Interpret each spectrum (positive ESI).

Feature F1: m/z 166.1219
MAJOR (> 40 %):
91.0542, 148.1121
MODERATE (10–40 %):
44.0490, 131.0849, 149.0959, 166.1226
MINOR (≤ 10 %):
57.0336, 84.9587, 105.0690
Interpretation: Ion formula C10H16NO+; adduct and structure open. Likely class: Benzene and substituted derivatives. Estimated probability 1.00. Retention time: 189 s.
Peaks:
  44.0490: C2H6N+
  57.0336: C3H5O+
  91.0542: C7H7+ (C3H9NO lost)
  105.0690: C8H9+ (C2H7NO lost)
  131.0849: C10H11+ (H2O + NH3 lost)
  148.1121: C10H14N+ (H2O lost)
  149.0959: C10H13O+ (NH3 lost)
  166.1226: precursor

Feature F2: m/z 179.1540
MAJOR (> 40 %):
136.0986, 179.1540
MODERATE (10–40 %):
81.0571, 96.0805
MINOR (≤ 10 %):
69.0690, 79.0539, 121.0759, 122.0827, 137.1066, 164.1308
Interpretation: Likely formula C11H18N2 ([M+H]+, ion C11H19N2+). Estimated probability 0.94. Retention time: 192 s.
Peaks:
  69.0690: C5H9+
  79.0539: C6H7+
  96.0805: C6H10N+ (C5H9N lost)
  121.0759: C7H9N2+ (C4H10 lost)
  136.0986: C8H12N2+•
  137.1066: C8H13N2+ (C3H6 lost)
  164.1308: C10H16N2+•
  179.1540: precursor

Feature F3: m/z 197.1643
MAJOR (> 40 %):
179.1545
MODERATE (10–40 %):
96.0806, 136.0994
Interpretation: Ion formula C11H21N2O+; adduct and structure open. Likely class: Azoles. Estimated probability 1.00. Retention time: 191 s.
Peaks:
  96.0806: C6H10N+
  136.0994: C8H12N2+•
  179.1545: C11H19N2+ (H2O lost)

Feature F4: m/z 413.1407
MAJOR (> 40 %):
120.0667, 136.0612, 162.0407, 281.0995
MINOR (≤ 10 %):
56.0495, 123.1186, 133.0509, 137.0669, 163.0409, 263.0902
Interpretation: [M+H]+ of C15H20N6O8. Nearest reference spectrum N6-Threonylcarbamoyladenosine, OCC1OC(n2cnc3c(NC(=O)NC(C(=O)O)C(C)O)ncnc32)C(O)C1O; the fit is partial, so an isomer is as likely. Compound class: Nucleosides, nucleotides, and analogues / Purine nucleosides. Retention time: 158 s.
Peaks:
  136.0612: C5H6N5+
  162.0407: C6H4N5O+
  281.0995: C10H13N6O4+

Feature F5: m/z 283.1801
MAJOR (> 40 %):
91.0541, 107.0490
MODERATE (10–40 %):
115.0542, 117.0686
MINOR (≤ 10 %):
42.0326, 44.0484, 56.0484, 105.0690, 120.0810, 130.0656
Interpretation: Likely formula C18H22N2O ([M+H]+, ion C18H23N2O+). Estimated probability 0.98. Retention time: 173 s.
Peaks:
  44.0484: C2H6N+
  56.0484: C3H6N+
  91.0541: C7H7+
  105.0690: C8H9+
  107.0490: C7H7O+
  115.0542: C9H7+
  120.0810: C8H10N+
  130.0656: C9H8N+

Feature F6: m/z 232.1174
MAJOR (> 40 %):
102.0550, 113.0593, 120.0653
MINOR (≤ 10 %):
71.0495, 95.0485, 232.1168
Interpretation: Likely formula C10H17NO5 ([M+H]+, ion C10H18NO5+). Estimated probability 0.85. Retention time: 186 s.
Peaks:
  71.0495: C4H7O+
  95.0485: C6H7O+
  102.0550: C4H8NO2+
  113.0593: C6H9O2+
  120.0653: C4H10NO3+
  232.1168: precursor
Chance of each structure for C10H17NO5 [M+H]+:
  CC(=CC(=O)N(O)CCCC(=O)O)CCO (in silico) (18%)
  other (82%)

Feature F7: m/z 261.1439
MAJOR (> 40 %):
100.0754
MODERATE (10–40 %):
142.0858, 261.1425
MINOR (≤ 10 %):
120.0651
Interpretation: Likely formula C11H20N2O5 ([M+H]+, ion C11H21N2O5+). Estimated probability 0.97. Retention time: 162 s.
Peaks:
  100.0754: C5H10NO+
  120.0651: C4H10NO3+
  142.0858: C7H12NO2+
  261.1425: precursor
Chance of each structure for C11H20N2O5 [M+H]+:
  CC(=O)NCCCCC(=O)NC(C(=O)O)C(C)O (in silico) (21%)
  other (79%)

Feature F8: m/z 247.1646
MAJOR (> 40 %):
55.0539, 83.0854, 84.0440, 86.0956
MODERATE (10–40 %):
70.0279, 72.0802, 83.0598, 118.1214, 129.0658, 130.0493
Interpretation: Ion formula C11H23N2O4+; adduct and structure open. Likely class: Carboxylic acids and derivatives. Estimated probability 1.00. Retention time: 162 s.
Peaks:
  55.0539: C4H7+
  70.0279: C3H4NO+
  72.0802: C4H10N+
  83.0598: C4H7N2+
  83.0854: C6H11+
  84.0440: C4H6NO+
  86.0956: C5H12N+
  118.1214: C6H16NO+
  129.0658: C5H9N2O2+
  130.0493: C5H8NO3+

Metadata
Organism or sample type: Aspergillus section Flavi
Instrument: Agilent Quadrupole Time-of-Flight LC/MS
Preparation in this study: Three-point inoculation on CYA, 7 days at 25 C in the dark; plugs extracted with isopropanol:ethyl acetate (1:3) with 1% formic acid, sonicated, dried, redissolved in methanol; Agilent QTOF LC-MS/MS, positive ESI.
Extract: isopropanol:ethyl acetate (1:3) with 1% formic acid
Medium: Czapek yeast agar (CYA)
Time: 7 days
Material: agar culture plugs
Data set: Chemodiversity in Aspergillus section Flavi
